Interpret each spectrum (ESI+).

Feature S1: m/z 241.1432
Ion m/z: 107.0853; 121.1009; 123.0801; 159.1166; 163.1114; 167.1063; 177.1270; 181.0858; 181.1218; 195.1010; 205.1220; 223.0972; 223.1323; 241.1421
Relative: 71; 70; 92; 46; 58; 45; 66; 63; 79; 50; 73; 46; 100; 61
ion: C8H11+; -; C8H11O+; -; C11H15O+ loss of C2H6O3; C10H15O2+ loss of C3H6O2; C12H17O+ loss of CH2O2 + H2O; C10H13O3+ loss of C3H8O; C11H17O2+ loss of C2H4O2; C11H15O3+ loss of C2H6O; C13H17O2+ loss of 2 H2O; -; C13H19O3+ loss of H2O; C13H21O4+ (precursor)
Interpretation: Ion C13H21O4+, likely [M+H]+ of C13H20O4; structure open. RT = 307 s

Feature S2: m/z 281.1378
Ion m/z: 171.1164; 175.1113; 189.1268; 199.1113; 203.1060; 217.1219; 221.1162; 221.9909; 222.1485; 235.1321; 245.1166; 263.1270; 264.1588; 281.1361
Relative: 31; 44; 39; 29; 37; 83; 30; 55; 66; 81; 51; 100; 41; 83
ion: C13H15+; C12H15O+; C13H17O+ loss of C2H4O4; C14H15O+ loss of CH6O4; -; C14H17O2+ loss of CH2O2 + H2O; -; -; -; C14H19O3+ loss of CH2O2; C15H17O3+ loss of 2 H2O; C15H19O4+ loss of H2O; -; C15H21O5+ (precursor)
Interpretation: Level 3: C15H20O5 | [M+H]+ | CC1C(=O)OC2C1CCC1(C)C(=O)C(=O)C(O)C(C)C21 or isomer Alternative with the same formula: Artemisitene (C=C1C(=O)OC2OC3(C)CCC4C(C)CCC1C24OO3). RT = 322 s

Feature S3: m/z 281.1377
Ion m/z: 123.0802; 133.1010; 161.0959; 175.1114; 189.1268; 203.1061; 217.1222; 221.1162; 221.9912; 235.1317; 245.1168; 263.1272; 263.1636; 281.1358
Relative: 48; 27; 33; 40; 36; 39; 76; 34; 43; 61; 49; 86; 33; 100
ion: C8H11O+; -; C11H13O+; C12H15O+; C13H17O+ loss of C2H4O4; -; C14H17O2+ loss of CH2O2 + H2O; -; -; C14H19O3+ loss of CH2O2; C15H17O3+ loss of 2 H2O; C15H19O4+ loss of H2O; -; C15H21O5+ (precursor)
Interpretation: Level 3: C15H20O5 | [M+H]+ | C1CC2(C)C(=O)C(=O)C(O)C(C)C2C2OC(=O)C(C)C12 or isomer Could also be Artemisitene (C=C1C(=O)OC2OC3(C)CCC4C(C)CCC1C24OO3). RT = 316 s

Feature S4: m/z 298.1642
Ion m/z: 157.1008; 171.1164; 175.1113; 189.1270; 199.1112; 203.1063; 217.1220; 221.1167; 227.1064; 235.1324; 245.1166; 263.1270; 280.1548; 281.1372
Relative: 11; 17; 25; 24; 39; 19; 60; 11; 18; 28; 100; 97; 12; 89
ion: C12H13+; C13H15+; C12H15O+; C13H17O+; C14H15O+ loss of CH9NO4; C13H15O2+ loss of C2H9NO3; C14H17O2+ loss of CH7NO3; C13H17O3+ loss of C2H7NO2; C15H15O2+ loss of H9NO3; C14H19O3+ loss of CH5NO2; C15H17O3+ loss of 2 H2O + NH3; C15H19O4+ loss of H2O + NH3; C15H22NO4+ loss of H2O; C15H21O5+ loss of NH3
Interpretation: Ion C15H24NO5+, likely [M+NH4]+ of C15H20O5; structure open. Likely class: Prenol lipids. RT = 308 s

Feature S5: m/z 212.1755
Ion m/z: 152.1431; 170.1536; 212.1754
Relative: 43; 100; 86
ion: C10H18N+ loss of CH4N2O; C10H20NO+ loss of CH2N2; C11H22N3O+ (precursor)
Interpretation: Ion C11H22N3O+, likely [M+H]+ of C11H21N3O; structure open. RT = 326 s

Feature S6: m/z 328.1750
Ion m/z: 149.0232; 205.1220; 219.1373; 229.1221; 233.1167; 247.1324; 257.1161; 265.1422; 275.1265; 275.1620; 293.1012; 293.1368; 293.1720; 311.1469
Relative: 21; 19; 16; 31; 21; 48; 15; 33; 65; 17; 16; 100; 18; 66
ion: C8H5O3+; C13H17O2+; C14H19O2+; C15H17O2+ loss of CH9NO4; C14H17O3+ loss of C2H9NO3; C15H19O3+ loss of CH7NO3; C16H17O3+ loss of H9NO3; C15H21O4+ loss of CH5NO2; C16H19O4+ loss of 2 H2O + NH3; -; -; C16H21O5+ loss of H2O + NH3; -; -
Interpretation: Ion C16H26NO6+, likely [M+NH4]+ of C16H22O6; structure open. RT = 315 s

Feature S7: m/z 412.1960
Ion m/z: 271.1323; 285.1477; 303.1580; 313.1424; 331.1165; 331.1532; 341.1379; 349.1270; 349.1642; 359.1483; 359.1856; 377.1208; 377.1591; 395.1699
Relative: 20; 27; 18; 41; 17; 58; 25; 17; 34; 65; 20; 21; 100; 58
ion: C17H19O3+; C18H21O3+; C18H23O4+; C19H21O4+ loss of CH9NO4; C18H19O6+ loss of C2H11NO2; C19H23O5+ loss of CH7NO3; C20H21O5+ loss of H9NO3; C18H21O7+ loss of C2H9NO; C19H25O6+ loss of CH5NO2; C20H23O6+ loss of 2 H2O + NH3; -; -; C20H25O7+ loss of H2O + NH3; C20H27O8+ loss of NH3
Interpretation: Ion C20H30NO8+, likely [M+NH4]+ of C20H26O8; structure open. RT = 315 s

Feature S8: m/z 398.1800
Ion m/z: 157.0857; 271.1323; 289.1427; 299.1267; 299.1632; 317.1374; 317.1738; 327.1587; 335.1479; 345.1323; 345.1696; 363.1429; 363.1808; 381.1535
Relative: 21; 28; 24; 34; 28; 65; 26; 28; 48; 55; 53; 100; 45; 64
ion: C8H13O3+; C17H19O3+; C17H21O4+; C18H19O4+ loss of CH9NO4; -; C18H21O5+ loss of CH7NO3; -; -; C18H23O6+ loss of CH5NO2; C19H21O6+ loss of 2 H2O + NH3; -; C19H23O7+ loss of H2O + NH3; -; C19H25O8+ loss of NH3
Interpretation: Ion C19H28NO8+, likely [M+NH4]+ of C19H24O8; structure open. RT = 313 s

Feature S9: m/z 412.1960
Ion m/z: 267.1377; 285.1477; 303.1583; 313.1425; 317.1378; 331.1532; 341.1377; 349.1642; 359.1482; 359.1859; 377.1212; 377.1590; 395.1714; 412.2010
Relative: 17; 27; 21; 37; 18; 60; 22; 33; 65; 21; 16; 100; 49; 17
ion: C18H19O2+; C18H21O3+; C18H23O4+; C19H21O4+ loss of CH9NO4; C18H21O5+ loss of C2H9NO3; C19H23O5+ loss of CH7NO3; C20H21O5+ loss of H9NO3; C19H25O6+ loss of CH5NO2; C20H23O6+ loss of 2 H2O + NH3; -; -; C20H25O7+ loss of H2O + NH3; -; -
Interpretation: Ion C20H30NO8+, likely [M+NH4]+ of C20H26O8; structure open. RT = 327 s

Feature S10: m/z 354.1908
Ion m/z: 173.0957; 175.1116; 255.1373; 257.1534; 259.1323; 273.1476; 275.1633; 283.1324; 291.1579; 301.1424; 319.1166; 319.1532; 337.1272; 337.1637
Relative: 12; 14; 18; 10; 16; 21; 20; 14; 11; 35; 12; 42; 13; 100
ion: C12H13O+; C12H15O+; C17H19O2+ loss of CH9NO4; C17H21O2+ loss of CH7NO4; C16H19O3+ loss of C2H9NO3; C17H21O3+ loss of CH7NO3; C17H23O3+ loss of CH5NO3; C18H19O3+ loss of H9NO3; C17H23O4+ loss of CH5NO2; C18H21O4+ loss of 2 H2O + NH3; -; C18H23O5+ loss of H2O + NH3; -; C18H25O6+ loss of NH3
Interpretation: Ion C18H28NO6+, likely [M+NH4]+ of C18H24O6; structure open. RT = 317 s

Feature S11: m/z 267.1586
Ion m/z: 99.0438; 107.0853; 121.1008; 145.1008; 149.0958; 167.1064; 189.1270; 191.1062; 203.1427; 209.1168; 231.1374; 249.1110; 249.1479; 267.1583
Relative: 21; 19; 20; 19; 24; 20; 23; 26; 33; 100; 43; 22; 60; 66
ion: C5H7O2+; C8H11+; -; -; C10H13O+; C10H15O2+; C13H17O+ loss of C2H6O3; C12H15O2+ loss of C3H8O2; C14H19O+ loss of CH2O2 + H2O; C12H17O3+ loss of C3H6O; C15H19O2+ loss of 2 H2O; -; C15H21O3+ loss of H2O; C15H23O4+ (precursor)
Interpretation: The ion is C15H23O4+. RT = 312 s

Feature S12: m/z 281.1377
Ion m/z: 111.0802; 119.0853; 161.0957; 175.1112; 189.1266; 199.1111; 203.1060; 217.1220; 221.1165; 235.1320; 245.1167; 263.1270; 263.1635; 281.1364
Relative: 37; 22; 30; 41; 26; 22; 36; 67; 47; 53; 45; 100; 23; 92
ion: C7H11O+; C9H11+; C11H13O+; C12H15O+; C13H17O+ loss of C2H4O4; C14H15O+ loss of CH6O4; C13H15O2+ loss of C2H6O3; C14H17O2+ loss of CH2O2 + H2O; C13H17O3+ loss of C2H4O2; C14H19O3+ loss of CH2O2; C15H17O3+ loss of 2 H2O; C15H19O4+ loss of H2O; -; C15H21O5+ (precursor)
Interpretation: The ion is C15H21O5+. RT = 310 s

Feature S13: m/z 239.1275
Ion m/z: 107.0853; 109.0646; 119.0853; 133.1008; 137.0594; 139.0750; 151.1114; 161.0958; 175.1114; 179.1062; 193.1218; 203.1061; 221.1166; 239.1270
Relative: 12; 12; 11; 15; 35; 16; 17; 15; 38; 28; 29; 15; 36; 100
ion: C8H11+; C7H9O+; C9H11+; -; C8H9O2+; C8H11O2+; C10H15O+ loss of C3H4O3; C11H13O+ loss of C2H6O3; C12H15O+ loss of CH2O2 + H2O; C11H15O2+ loss of C2H4O2; C12H17O2+ loss of CH2O2; C13H15O2+ loss of 2 H2O; C13H17O3+ loss of H2O; C13H19O4+ (precursor)
Interpretation: The ion is C13H19O4+. RT = 325 s

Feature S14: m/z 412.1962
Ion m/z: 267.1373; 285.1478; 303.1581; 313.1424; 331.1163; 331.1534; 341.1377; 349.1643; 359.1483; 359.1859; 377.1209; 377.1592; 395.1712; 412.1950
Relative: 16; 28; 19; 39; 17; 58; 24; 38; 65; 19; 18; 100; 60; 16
ion: C18H19O2+; C18H21O3+; C18H23O4+; C19H21O4+ loss of CH9NO4; C18H19O6+ loss of C2H11NO2; C19H23O5+ loss of CH7NO3; C20H21O5+ loss of H9NO3; C19H25O6+ loss of CH5NO2; C20H23O6+ loss of 2 H2O + NH3; -; -; C20H25O7+ loss of H2O + NH3; -; C20H30NO8+ (precursor)
Interpretation: Ion C20H30NO8+, likely [M+NH4]+ of C20H26O8; structure open. RT = 321 s

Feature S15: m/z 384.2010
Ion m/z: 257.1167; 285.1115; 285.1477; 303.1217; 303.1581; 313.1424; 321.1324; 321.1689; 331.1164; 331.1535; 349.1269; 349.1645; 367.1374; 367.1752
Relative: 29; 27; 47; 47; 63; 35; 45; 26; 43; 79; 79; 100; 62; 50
ion: C16H17O3+; C17H17O4+ loss of C2H13NO3; C18H21O3+ loss of CH9NO4; C17H19O5+ loss of C2H11NO2; C18H23O4+ loss of CH7NO3; C19H21O4+ loss of H9NO3; C17H21O6+ loss of C2H9NO; C18H25O5+ loss of CH5NO2; -; C19H23O5+ loss of 2 H2O + NH3; -; C19H25O6+ loss of H2O + NH3; -; C19H27O7+ loss of NH3
Interpretation: Ion C19H30NO7+, likely [M+NH4]+ of C19H26O7; structure open. RT = 313 s

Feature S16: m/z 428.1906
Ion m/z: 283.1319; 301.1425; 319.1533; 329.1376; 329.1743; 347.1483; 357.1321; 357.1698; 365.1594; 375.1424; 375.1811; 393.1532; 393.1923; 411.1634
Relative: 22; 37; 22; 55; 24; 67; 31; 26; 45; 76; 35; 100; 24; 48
ion: C18H19O3+; C18H21O4+; C18H23O5+; C19H21O5+ loss of CH9NO4; -; C19H23O6+ loss of CH7NO3; C20H21O6+ loss of H9NO3; -; C19H25O7+ loss of CH5NO2; C20H23O7+ loss of 2 H2O + NH3; -; C20H25O8+ loss of H2O + NH3; -; C20H27O9+ loss of NH3
Interpretation: Ion C20H30NO9+, likely [M+NH4]+ of C20H26O9; structure open. RT = 309 s

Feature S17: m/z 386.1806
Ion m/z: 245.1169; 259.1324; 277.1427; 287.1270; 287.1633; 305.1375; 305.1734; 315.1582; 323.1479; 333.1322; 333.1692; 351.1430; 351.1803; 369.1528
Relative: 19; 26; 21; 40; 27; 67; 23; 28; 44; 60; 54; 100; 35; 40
ion: C15H17O3+; C16H19O3+; C16H21O4+; C17H19O4+ loss of CH9NO4; -; C17H21O5+ loss of CH7NO3; -; -; C17H23O6+ loss of CH5NO2; C18H21O6+ loss of 2 H2O + NH3; -; C18H23O7+ loss of H2O + NH3; -; C18H25O8+ loss of NH3
Interpretation: Ion C18H28NO8+, likely [M+NH4]+ of C18H24O8; structure open. RT = 319 s

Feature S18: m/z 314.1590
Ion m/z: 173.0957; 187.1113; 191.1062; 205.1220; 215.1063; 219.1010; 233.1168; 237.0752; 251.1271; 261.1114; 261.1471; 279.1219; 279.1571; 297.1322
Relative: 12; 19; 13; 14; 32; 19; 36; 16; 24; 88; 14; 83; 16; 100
ion: C12H13O+; C13H15O+; C12H15O2+; C13H17O2+; C14H15O2+ loss of CH9NO4; C13H15O3+ loss of C2H9NO3; C14H17O3+ loss of CH7NO3; C12H13O5+ loss of C3H11NO; C14H19O4+ loss of CH5NO2; C15H17O4+ loss of 2 H2O + NH3; -; C15H19O5+ loss of H2O + NH3; -; C15H21O6+ loss of NH3
Interpretation: Ion C15H24NO6+, likely [M+NH4]+ of C15H20O6; structure open. RT = 309 s

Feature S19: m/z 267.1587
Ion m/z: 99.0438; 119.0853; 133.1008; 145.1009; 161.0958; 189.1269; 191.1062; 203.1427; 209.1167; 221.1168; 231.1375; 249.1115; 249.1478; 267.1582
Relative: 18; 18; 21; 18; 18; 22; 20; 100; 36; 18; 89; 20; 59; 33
ion: C5H7O2+; C9H11+; -; -; C11H13O+; C13H17O+ loss of C2H6O3; C12H15O2+ loss of C3H8O2; C14H19O+ loss of CH2O2 + H2O; C12H17O3+ loss of C3H6O; C13H17O3+ loss of C2H6O; C15H19O2+ loss of 2 H2O; -; C15H21O3+ loss of H2O; C15H23O4+ (precursor)
Interpretation: The ion is C15H23O4+. RT = 318 s.
Candidates, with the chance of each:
- Dihydroartemisinin, CC1CCC2C(C)C(O)OC3OC4(C)CCC1C32OO4 as [M+H-H2O]+: 0.05
- CC1=COC2OC3(C)CCC4C(C)CCC1C24OO3 as [M+H]+: 0.05
- not listed: 0.90

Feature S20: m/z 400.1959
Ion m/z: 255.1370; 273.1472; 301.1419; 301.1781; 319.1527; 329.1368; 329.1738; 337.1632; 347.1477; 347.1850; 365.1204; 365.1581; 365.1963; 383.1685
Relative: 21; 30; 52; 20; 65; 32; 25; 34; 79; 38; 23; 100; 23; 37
ion: C17H19O2+; C17H21O3+; C18H21O4+ loss of CH9NO4; -; C18H23O5+ loss of CH7NO3; C19H21O5+ loss of H9NO3; -; C18H25O6+ loss of CH5NO2; C19H23O6+ loss of 2 H2O + NH3; -; -; C19H25O7+ loss of H2O + NH3; -; C19H27O8+ loss of NH3
Interpretation: Ion C19H30NO8+, likely [M+NH4]+ of C19H26O8; structure open. RT = 325 s

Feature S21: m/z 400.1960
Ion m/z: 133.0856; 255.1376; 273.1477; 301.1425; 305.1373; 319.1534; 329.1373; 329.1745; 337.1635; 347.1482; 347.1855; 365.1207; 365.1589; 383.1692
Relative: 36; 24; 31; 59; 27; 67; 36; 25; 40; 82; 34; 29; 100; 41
ion: -; C17H19O2+; C17H21O3+; C18H21O4+ loss of CH9NO4; C17H21O5+ loss of C2H9NO3; C18H23O5+ loss of CH7NO3; C19H21O5+ loss of H9NO3; -; C18H25O6+ loss of CH5NO2; C19H23O6+ loss of 2 H2O + NH3; -; -; C19H25O7+ loss of H2O + NH3; C19H27O8+ loss of NH3
Interpretation: Ion C19H30NO8+, likely [M+NH4]+ of C19H26O8; structure open. RT = 319 s

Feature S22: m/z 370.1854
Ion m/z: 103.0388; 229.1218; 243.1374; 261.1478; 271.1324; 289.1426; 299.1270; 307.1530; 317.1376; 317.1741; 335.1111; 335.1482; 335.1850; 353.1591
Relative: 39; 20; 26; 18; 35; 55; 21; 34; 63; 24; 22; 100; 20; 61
ion: C4H7O3+; C15H17O2+; C16H19O2+; C16H21O3+; C17H19O3+ loss of CH9NO4; C17H21O4+ loss of CH7NO3; C18H19O4+ loss of H9NO3; C17H23O5+ loss of CH5NO2; C18H21O5+ loss of 2 H2O + NH3; -; -; C18H23O6+ loss of H2O + NH3; -; C18H25O7+ loss of NH3
Interpretation: Ion C18H28NO7+, likely [M+NH4]+ of C18H24O7; structure open. RT = 315 s

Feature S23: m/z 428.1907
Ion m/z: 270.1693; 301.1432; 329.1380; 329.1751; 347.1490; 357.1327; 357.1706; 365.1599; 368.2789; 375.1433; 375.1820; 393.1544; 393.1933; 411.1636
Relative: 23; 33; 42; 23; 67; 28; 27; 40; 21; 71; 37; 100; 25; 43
ion: C14H24NO4+; C18H21O4+; C19H21O5+ loss of CH9NO4; -; C19H23O6+ loss of CH7NO3; C20H21O6+ loss of H9NO3; -; C19H25O7+ loss of CH5NO2; -; C20H23O7+ loss of 2 H2O + NH3; -; C20H25O8+ loss of H2O + NH3; -; C20H27O9+ loss of NH3
Interpretation: The ion is C20H30NO9+. RT = 316 s

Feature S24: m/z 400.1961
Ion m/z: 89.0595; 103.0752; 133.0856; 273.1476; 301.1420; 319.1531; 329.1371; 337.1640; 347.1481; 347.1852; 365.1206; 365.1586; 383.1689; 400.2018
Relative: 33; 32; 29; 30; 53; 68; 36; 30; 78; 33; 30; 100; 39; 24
ion: C4H9O2+; C5H11O2+; -; C17H21O3+; C18H21O4+ loss of CH9NO4; C18H23O5+ loss of CH7NO3; C19H21O5+ loss of H9NO3; C18H25O6+ loss of CH5NO2; C19H23O6+ loss of 2 H2O + NH3; -; -; C19H25O7+ loss of H2O + NH3; C19H27O8+ loss of NH3; -
Interpretation: Ion C19H30NO8+, likely [M+NH4]+ of C19H26O8; structure open. RT = 312 s

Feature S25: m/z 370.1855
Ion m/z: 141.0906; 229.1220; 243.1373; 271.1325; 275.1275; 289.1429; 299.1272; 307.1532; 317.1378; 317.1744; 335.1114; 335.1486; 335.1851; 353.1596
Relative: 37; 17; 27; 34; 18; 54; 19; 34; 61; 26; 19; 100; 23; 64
ion: C8H13O2+; C15H17O2+; C16H19O2+; C17H19O3+ loss of CH9NO4; C16H19O4+ loss of C2H9NO3; C17H21O4+ loss of CH7NO3; C18H19O4+ loss of H9NO3; C17H23O5+ loss of CH5NO2; C18H21O5+ loss of 2 H2O + NH3; -; -; C18H23O6+ loss of H2O + NH3; -; C18H25O7+ loss of NH3
Interpretation: Ion C18H28NO7+, likely [M+NH4]+ of C18H24O7; structure open. RT = 322 s

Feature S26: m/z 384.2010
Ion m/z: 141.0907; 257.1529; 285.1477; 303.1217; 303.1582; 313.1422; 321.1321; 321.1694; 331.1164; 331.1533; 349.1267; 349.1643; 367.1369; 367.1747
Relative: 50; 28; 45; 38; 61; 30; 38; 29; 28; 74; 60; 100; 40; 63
ion: C8H13O2+; C17H21O2+; C18H21O3+ loss of CH9NO4; C17H19O5+ loss of C2H11NO2; C18H23O4+ loss of CH7NO3; C19H21O4+ loss of H9NO3; C17H21O6+ loss of C2H9NO; C18H25O5+ loss of CH5NO2; -; C19H23O5+ loss of 2 H2O + NH3; -; C19H25O6+ loss of H2O + NH3; -; C19H27O7+ loss of NH3
Interpretation: Ion C19H30NO7+, likely [M+NH4]+ of C19H26O7; structure open. RT = 328 s

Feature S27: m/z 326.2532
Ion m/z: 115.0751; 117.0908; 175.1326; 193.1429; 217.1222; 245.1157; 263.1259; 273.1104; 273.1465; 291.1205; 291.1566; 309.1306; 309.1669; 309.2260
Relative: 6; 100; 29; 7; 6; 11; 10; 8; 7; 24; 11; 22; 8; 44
ion: C6H11O2+; C6H13O2+; C9H19O3+; C9H21O4+; -; -; -; -; -; -; -; -; -; C15H33O6+ loss of NH3
Interpretation: Ion C15H36NO6+, likely [M+NH4]+ of C15H32O6; structure open. Likely class: Organooxygen compounds. RT = 321 s

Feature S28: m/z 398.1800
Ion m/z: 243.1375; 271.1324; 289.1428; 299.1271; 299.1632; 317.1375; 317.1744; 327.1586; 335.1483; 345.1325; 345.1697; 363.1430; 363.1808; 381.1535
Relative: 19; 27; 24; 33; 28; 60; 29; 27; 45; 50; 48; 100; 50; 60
ion: C16H19O2+; C17H19O3+; C17H21O4+; C18H19O4+ loss of CH9NO4; -; C18H21O5+ loss of CH7NO3; -; -; C18H23O6+ loss of CH5NO2; C19H21O6+ loss of 2 H2O + NH3; -; C19H23O7+ loss of H2O + NH3; -; C19H25O8+ loss of NH3
Interpretation: Ion C19H28NO8+, likely [M+NH4]+ of C19H24O8; structure open. RT = 319 s

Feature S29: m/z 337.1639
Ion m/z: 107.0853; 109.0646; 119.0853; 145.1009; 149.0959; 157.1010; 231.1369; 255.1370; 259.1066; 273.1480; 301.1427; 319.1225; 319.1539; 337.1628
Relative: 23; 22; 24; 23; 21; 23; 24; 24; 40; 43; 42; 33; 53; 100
ion: C8H11+; C7H9O+; C9H11+; -; C10H13O+; C12H13+; C15H19O2+; C17H19O2+ loss of CH6O4; -; C17H21O3+ loss of CH2O2 + H2O; C18H21O4+ loss of 2 H2O; -; C18H23O5+ loss of H2O; C18H25O6+ (precursor)
Interpretation: The ion is C18H25O6+. RT = 321 s

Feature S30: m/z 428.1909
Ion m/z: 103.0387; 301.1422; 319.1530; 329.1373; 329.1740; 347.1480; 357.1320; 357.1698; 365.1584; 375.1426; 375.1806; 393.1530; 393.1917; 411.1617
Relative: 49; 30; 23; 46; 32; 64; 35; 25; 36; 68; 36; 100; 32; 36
ion: C4H7O3+; C18H21O4+; C18H23O5+; C19H21O5+ loss of CH9NO4; -; C19H23O6+ loss of CH7NO3; C20H21O6+ loss of H9NO3; -; C19H25O7+ loss of CH5NO2; C20H23O7+ loss of 2 H2O + NH3; -; C20H25O8+ loss of H2O + NH3; -; -
Interpretation: Ion C20H30NO9+, likely [M+NH4]+ of C20H26O9; structure open. RT = 322 s

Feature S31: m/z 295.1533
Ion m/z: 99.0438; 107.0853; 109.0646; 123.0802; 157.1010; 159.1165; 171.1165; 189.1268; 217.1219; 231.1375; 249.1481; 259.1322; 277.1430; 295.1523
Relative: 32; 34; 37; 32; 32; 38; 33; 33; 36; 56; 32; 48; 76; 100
ion: C5H7O2+; C8H11+; C7H9O+; C8H11O+; C12H13+; -; C13H15+; C13H17O+; C14H17O2+ loss of C2H6O3; C15H19O2+ loss of CH2O2 + H2O; C15H21O3+ loss of CH2O2; C16H19O3+ loss of 2 H2O; C16H21O4+ loss of H2O; C16H23O5+ (precursor)
Interpretation: Ion C16H23O5+, likely [M+H]+ of C16H22O5; structure open. RT = 323 s

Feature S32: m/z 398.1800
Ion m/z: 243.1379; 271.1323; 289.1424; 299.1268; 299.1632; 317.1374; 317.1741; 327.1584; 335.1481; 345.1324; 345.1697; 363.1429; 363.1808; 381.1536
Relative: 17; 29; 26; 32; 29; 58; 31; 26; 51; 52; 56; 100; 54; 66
ion: C16H19O2+; C17H19O3+; C17H21O4+; C18H19O4+ loss of CH9NO4; -; C18H21O5+ loss of CH7NO3; -; -; C18H23O6+ loss of CH5NO2; C19H21O6+ loss of 2 H2O + NH3; -; C19H23O7+ loss of H2O + NH3; -; C19H25O8+ loss of NH3
Interpretation: Ion C19H28NO8+, likely [M+NH4]+ of C19H24O8; structure open. RT = 326 s

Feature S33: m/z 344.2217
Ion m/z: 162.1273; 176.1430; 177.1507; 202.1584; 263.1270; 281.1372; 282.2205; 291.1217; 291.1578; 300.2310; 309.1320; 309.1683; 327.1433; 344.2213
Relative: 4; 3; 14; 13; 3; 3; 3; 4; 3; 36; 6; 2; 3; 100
ion: C11H16N+; C12H18N+; C12H19N+•; C14H20N+; -; -; C20H28N+ loss of CH2O3; -; -; C20H30NO+ loss of CO2; -; -; -; C21H30NO3+ (precursor)
Interpretation: The ion is C21H30NO3+. RT = 310 s
